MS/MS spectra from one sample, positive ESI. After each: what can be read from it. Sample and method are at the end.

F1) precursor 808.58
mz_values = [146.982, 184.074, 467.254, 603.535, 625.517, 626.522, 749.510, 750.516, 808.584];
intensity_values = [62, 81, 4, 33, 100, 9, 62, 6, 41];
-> [M+Na]+ of C44H84NO8P. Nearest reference: PC 36:2; the fit is partial. It comes off at 3370 s.
Peaks:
  m/z 146.982 C2H5NaO4P+
  m/z 749.510 C41H75NaO8P+
  m/z 808.584 precursor

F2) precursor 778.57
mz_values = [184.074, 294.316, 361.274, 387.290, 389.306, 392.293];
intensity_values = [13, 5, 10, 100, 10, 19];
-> C45H80NO7P, seen as [M+H]+: PE O-40:6. Only the total of carbons and double bonds is known. Compound class: ether phosphatidylethanolamine. It comes off at 3566 s.
Peaks:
  m/z 184.074 C5H15NO4P+
  m/z 294.316 C20H40N+
  m/z 361.274 C23H37O3+
  m/z 387.290 C25H39O3+
  m/z 389.306 C25H41O3+

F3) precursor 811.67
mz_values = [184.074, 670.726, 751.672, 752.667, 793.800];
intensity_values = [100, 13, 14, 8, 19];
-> [M+H]+ of SM 42:3;O2, C47H91N2O6P (rule-based lipid annotation). It comes off at 3581 s.
Peaks:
  m/z 184.074 C5H15NO4P+
  m/z 752.667 C46H91NO4P+

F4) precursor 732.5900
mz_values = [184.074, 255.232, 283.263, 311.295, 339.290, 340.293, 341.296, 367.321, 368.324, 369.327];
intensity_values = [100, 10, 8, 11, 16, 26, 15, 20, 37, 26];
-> [M+H]+ of PC O-33:1, C41H82NO7P (rule-based lipid annotation). Only the total of carbons and double bonds is known. It comes off at 3652 s.
Peaks:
  m/z 184.074 C5H15NO4P+
  m/z 255.232 C16H31O2+
  m/z 283.263 C18H35O2+
  m/z 311.295 C20H39O2+
  m/z 339.290 C21H39O3+
  m/z 367.321 C23H43O3+

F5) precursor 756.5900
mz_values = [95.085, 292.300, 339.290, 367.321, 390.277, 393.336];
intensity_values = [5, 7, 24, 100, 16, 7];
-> C43H82NO7P, [M+H]+: PE O-38:3 or an isomer (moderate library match). Sum composition; the individual chains are not resolved. It comes off at 3661 s.
Peaks:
  m/z 95.085 C7H11+
  m/z 292.300 C20H38N+
  m/z 339.290 C21H39O3+
  m/z 367.321 C23H43O3+
  m/z 393.336 C25H45O3+

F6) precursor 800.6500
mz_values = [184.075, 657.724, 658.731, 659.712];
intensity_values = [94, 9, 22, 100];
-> Level 3: PC O-38:2 | C46H90NO7P | [M+H]+. Only the total of carbons and double bonds is known. It comes off at 3662 s.
Peaks:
  m/z 184.075 C12H10NO+

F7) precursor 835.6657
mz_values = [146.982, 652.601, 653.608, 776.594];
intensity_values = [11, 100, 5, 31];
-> Tentative: SM 42:2;O2 (C47H93N2O6P, [M+Na]+). Only the total of carbons and double bonds is known. Compound class: sphingomyelin. It comes off at 3666 s.
Peaks:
  m/z 776.594 C44H84NNaO6P+

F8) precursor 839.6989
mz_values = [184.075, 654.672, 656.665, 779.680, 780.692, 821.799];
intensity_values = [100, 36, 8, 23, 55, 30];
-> sphingomyelin; SM 44:3;O2; C49H95N2O6P; [M+H]+. It comes off at 3694 s.
Peaks:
  m/z 184.075 C12H10NO+
  m/z 779.680 C47H92N2O4P+

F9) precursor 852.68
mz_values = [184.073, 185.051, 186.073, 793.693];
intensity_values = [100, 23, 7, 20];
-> Level 3: PC O-42:4 | C50H94NO7P | [M+H]+. It comes off at 3695 s.
Peaks:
  m/z 184.073 C5H15NO4P+

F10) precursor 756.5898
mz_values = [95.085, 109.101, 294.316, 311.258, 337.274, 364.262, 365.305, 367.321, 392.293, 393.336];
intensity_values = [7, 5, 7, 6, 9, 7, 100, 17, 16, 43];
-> Lipid PE O-38:3 (C43H82NO7P, [M+H]+), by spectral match. Only the total of carbons and double bonds is known. It comes off at 3724 s.
Peaks:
  m/z 95.085 C7H11+
  m/z 109.101 C8H13+
  m/z 294.316 C20H40N+
  m/z 337.274 C21H37O3+
  m/z 365.305 C23H41O3+
  m/z 367.321 C23H43O3+
  m/z 393.336 C25H45O3+

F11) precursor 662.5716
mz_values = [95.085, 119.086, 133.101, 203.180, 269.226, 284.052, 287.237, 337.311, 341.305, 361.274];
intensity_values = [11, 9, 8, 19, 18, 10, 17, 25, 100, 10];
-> Lipid DG 18:0_20:4 (C41H72O5, [M+NH4]+), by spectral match. Belongs to diacylglycerol. It comes off at 3741 s.
Peaks:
  m/z 95.085 C7H11+
  m/z 119.086 C9H11+
  m/z 133.101 C10H13+
  m/z 203.180 C15H23+
  m/z 269.226 C20H29+
  m/z 287.237 C20H31O+
  m/z 341.305 C21H41O3+
  m/z 361.274 C23H37O3+

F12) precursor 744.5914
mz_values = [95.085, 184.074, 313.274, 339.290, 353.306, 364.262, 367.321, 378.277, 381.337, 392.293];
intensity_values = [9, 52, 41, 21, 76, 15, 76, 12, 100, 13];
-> Level 3: PC O-34:2 | C42H82NO7P | [M+H]+. It comes off at 3743 s.
Peaks:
  m/z 95.085 C7H11+
  m/z 184.074 C5H15NO4P+
  m/z 313.274 C19H37O3+
  m/z 339.290 C21H39O3+
  m/z 353.306 C22H41O3+
  m/z 367.321 C23H43O3+
  m/z 378.277 C19H41NO4P+
  m/z 381.337 C24H45O3+

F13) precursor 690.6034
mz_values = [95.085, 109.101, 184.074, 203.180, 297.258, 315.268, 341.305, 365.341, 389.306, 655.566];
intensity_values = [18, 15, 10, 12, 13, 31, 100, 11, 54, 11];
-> Fragments are those of a diacylglycerol. Mass fits DG 18:0_22:4, C43H76O5, as [M+NH4]+. Double-bond positions are not determined. It comes off at 3850 s.
Peaks:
  m/z 95.085 C7H11+
  m/z 109.101 C8H13+
  m/z 203.180 C15H23+
  m/z 297.258 C22H33+
  m/z 315.268 C22H35O+
  m/z 341.305 C21H41O3+
  m/z 365.341 C24H45O2+
  m/z 389.306 C25H41O3+
  m/z 655.566 C43H75O4+

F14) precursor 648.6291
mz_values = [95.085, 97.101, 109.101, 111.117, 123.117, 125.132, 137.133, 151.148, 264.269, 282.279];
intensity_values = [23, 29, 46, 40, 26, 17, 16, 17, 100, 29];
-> Fragments are those of a ceramide. Mass fits Cer 18:1;O2/24:1, C42H81NO3, as [M+H]+. Double-bond positions are not determined. It comes off at 3874 s.
Peaks:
  m/z 95.085 C7H11+
  m/z 97.101 C7H13+
  m/z 109.101 C8H13+
  m/z 111.117 C8H15+
  m/z 123.117 C9H15+
  m/z 125.132 C9H17+
  m/z 137.133 C10H17+
  m/z 151.148 C11H19+
  m/z 264.269 C18H34N+
  m/z 282.279 C18H36NO+

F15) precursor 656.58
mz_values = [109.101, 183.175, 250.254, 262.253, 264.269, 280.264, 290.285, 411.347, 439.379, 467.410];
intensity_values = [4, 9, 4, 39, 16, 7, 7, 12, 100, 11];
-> Formula only (level 4): ion C39H78NO6+; adduct uncertain. It comes off at 3907 s.
Peaks:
  m/z 109.101 C8H13+
  m/z 183.175 C12H23O+
  m/z 250.254 C17H32N+
  m/z 262.253 C18H32N+
  m/z 264.269 C18H34N+
  m/z 280.264 C18H34NO+
  m/z 290.285 C20H36N+
  m/z 411.347 C25H47O4+
  m/z 439.379 C27H51O4+
  m/z 467.410 C29H55O4+

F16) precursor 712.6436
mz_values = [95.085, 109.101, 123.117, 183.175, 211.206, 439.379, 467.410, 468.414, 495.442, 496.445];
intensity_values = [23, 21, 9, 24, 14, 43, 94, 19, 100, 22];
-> [M+NH4]+ of TG 40:0, C43H82O6 (rule-based lipid annotation). It comes off at 4091 s.
Peaks:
  m/z 95.085 C7H11+
  m/z 109.101 C8H13+
  m/z 123.117 C9H15+
  m/z 183.175 C12H23O+
  m/z 211.206 C14H27O+
  m/z 439.379 C27H51O4+
  m/z 467.410 C29H55O4+
  m/z 495.442 C31H59O4+

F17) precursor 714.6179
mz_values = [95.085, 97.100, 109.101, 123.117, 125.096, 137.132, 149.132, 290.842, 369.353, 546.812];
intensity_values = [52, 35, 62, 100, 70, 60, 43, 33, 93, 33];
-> Level 3: CE 22:6 | C49H76O2 | [M+NH4]+. The chain is known only by its carbons and double bonds. It comes off at 4346 s.
Peaks:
  m/z 95.085 C7H11+
  m/z 97.100 C7H13+
  m/z 109.101 C8H13+
  m/z 123.117 C9H15+
  m/z 125.096 C8H13O+
  m/z 137.132 C10H17+
  m/z 149.132 C11H17+
  m/z 369.353 C27H45+

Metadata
Organism: Homo sapiens
Instrument: LTQ Orbitrap Velos
Method: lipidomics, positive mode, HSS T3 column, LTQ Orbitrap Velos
Material: primary human microvascular endothelial cells
Time: 36 h
Extract: MPLEx chloroform phase (lipids)
Treatment: mock infection
Dataset: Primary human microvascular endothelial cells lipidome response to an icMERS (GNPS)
Keywords: omics, lipidomics, MERS-CoV
